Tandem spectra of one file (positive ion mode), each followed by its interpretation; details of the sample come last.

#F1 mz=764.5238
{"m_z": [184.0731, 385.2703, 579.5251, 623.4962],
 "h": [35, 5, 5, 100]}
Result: [M+H]+ of PE 38:6, C43H74NO8P. Confidence 0.93. Observed at 552 s.
Assigned peaks: 385.2703 C18H42O6P+

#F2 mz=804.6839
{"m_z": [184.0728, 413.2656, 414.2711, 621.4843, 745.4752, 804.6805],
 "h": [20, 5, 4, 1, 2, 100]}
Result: Lipid: PC O-38:0 (C46H94NO7P, [M+H]+). Observed at 552 s.
Assigned peaks: 804.6805 precursor; 621.4843 C34H70O7P+

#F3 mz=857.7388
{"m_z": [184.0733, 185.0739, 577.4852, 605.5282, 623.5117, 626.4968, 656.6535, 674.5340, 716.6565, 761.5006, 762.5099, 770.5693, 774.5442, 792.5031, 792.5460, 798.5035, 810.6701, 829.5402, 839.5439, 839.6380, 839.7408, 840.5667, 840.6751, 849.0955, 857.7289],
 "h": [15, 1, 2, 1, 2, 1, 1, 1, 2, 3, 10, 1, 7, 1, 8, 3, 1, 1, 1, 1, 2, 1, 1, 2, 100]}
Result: SM 45:1;O2, C50H101N2O6P, [M+H]+; sphingomyelin by its class-specific fragments. Observed at 552 s.
Assigned peaks: 839.7408 C50H100N2O5P+ (H2O lost); 623.5117 C33H72N2O6P+; 605.5282 C35H74O5P+

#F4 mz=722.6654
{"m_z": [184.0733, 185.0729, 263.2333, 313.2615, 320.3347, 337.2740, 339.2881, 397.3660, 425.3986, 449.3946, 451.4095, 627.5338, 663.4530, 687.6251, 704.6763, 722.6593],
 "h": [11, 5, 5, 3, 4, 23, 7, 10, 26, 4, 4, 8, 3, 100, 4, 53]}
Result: diacylglycerol; DG 42:2; C45H84O5; [M+NH4]+. Only the total of carbons and double bonds is known. Observed at 559 s.
Assigned peaks: 722.6593 precursor; 687.6251 C45H83O4+ (H2O + NH3 lost); 425.3986 C27H53O3+; 397.3660 C25H49O3+; 339.2881 C21H39O3+; 337.2740 C21H37O3+

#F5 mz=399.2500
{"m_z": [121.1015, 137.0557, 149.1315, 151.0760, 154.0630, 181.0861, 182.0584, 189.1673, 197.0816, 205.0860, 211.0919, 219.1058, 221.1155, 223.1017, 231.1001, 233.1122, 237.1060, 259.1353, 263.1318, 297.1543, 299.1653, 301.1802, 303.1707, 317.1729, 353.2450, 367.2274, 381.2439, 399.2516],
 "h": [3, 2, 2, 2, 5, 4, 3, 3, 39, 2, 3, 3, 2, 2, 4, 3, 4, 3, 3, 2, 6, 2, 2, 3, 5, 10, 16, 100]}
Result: Composition C25H35O4+; not identified further. Confidence 0.98. Observed at 561 s.
Candidates for C25H34O4 [M+H]+, with the chance of each: COC1=C(OC)C(=O)C(CCCCCCCCCCc2ccccc2)=C(C)C1=O 0.40; none of these 0.60
Assigned peaks: 399.2516 precursor; 381.2439 C25H33O3+ (H2O lost); 367.2274 C24H31O3+ (CH4O lost); 353.2450 C24H33O2+ (CH2O2 lost); 317.1729 C19H25O4+ (C6H10 lost); 301.1802 C19H25O3+ (C6H10O lost); 299.1653 C19H23O3+; 231.1001 C14H15O3+; 205.0860 C12H13O3+; 197.0816 C10H13O4+; 181.0861 C10H13O3+; 151.0760 C9H11O2+; 149.1315 C11H17+; 121.1015 C9H13+

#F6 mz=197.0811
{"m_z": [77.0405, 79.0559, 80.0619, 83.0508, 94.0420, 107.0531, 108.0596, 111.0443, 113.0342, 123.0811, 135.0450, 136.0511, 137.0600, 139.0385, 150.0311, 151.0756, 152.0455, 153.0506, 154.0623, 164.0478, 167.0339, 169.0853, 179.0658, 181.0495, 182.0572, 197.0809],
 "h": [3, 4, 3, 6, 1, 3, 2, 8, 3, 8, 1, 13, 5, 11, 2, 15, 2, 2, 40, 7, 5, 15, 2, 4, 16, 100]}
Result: Likely formula C10H12O4 ([M+H]+, ion C10H13O4+). Confidence 0.94. Observed at 569 s.
Candidates for C10H12O4 [M+H]+, with the chance of each: 2,6-dimethoxy-3,5-dimethylcyclohexa-2,5-diene-1,4-dione, COC1=C(C)C(=O)C(C)=C(OC)C1=O 0.07; Aurantiogliocladin, COC1=C(OC)C(=O)C(C)=C(C)C1=O 0.05; 4,5-dimethoxy-3,6-dimethylcyclohexa-3,5-diene-1,2-dione, COC1=C(C)C(=O)C(=O)C(C)=C1OC 0.04; none of these 0.84
Assigned peaks: 197.0809 precursor; 181.0495 C9H9O4+ (CH4 lost); 169.0853 C9H13O3+ (CO lost); 167.0339 C8H7O4+ (C2H6 lost); 151.0756 C9H11O2+ (CH2O2 lost); 139.0385 C7H7O3+ (C3H6O lost); 137.0600 C8H9O2+ (C2H4O2 lost); 123.0811 C8H11O+ (C2H2O3 lost); 111.0443 C6H7O2+ (C4H6O2 lost)

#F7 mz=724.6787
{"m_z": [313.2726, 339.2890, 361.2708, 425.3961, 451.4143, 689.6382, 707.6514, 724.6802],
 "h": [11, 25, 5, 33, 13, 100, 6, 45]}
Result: [M+NH4]+ of DG 42:1, C45H86O5 (rule-based lipid annotation). Observed at 574 s.
Assigned peaks: 724.6802 precursor; 707.6514 C45H87O5+ (NH3 lost); 451.4143 C29H55O3+; 425.3961 C27H53O3+; 339.2890 C21H39O3+; 313.2726 C19H37O3+

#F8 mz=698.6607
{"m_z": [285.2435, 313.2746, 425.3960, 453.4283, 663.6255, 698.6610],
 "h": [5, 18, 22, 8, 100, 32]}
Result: Level 3: DG 40:0 | C43H84O5 | [M+NH4]+. Observed at 577 s.
Assigned peaks: 698.6610 precursor; 663.6255 C43H83O4+ (H2O + NH3 lost); 453.4283 C29H57O3+; 425.3960 C27H53O3+; 313.2746 C19H37O3+; 285.2435 C17H33O3+

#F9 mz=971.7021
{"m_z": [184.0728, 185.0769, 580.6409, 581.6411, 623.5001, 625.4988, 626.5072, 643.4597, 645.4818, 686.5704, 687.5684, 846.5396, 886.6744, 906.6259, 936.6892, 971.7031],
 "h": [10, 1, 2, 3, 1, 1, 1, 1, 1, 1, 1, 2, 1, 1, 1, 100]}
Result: Not annotated. Observed at 586 s.

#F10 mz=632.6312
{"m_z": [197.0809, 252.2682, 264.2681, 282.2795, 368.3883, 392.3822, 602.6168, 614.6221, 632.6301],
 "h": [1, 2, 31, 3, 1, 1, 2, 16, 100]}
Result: ceramide; Cer 18:1;O2/24:0; C42H83NO3; [M+H-H2O]+. Double-bond positions are not determined. Observed at 594 s.
Assigned peaks: 632.6301 precursor; 614.6221 C42H80NO+ (H2O lost); 368.3883 C24H50NO+; 282.2795 C18H36NO+; 264.2681 C18H34N+; 252.2682 C17H34N+

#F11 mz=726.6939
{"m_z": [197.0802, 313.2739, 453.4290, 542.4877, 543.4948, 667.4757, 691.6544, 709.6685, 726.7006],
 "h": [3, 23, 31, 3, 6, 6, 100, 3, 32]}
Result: DG 16:0_26:0, C45H88O5, [M+NH4]+; diacylglycerol by its class-specific fragments. Observed at 594 s.
Assigned peaks: 726.7006 precursor; 543.4948 C33H67O5+; 453.4290 C29H57O3+; 313.2739 C19H37O3+

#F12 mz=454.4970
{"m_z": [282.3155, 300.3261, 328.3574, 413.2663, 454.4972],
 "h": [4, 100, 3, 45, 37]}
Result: Composition C30H64NO+; not identified further. Confidence 0.94. Observed at 602 s.
Assigned peaks: 454.4972 precursor; 300.3261 C19H42NO+; 282.3155 C19H40N+

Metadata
Organism or sample type: Mus musculus
Study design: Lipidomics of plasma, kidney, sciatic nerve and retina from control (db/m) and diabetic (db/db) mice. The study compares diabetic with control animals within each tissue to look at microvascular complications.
Enos background: +/+
Genotype: db/m
Material: kidney
Health: control
Data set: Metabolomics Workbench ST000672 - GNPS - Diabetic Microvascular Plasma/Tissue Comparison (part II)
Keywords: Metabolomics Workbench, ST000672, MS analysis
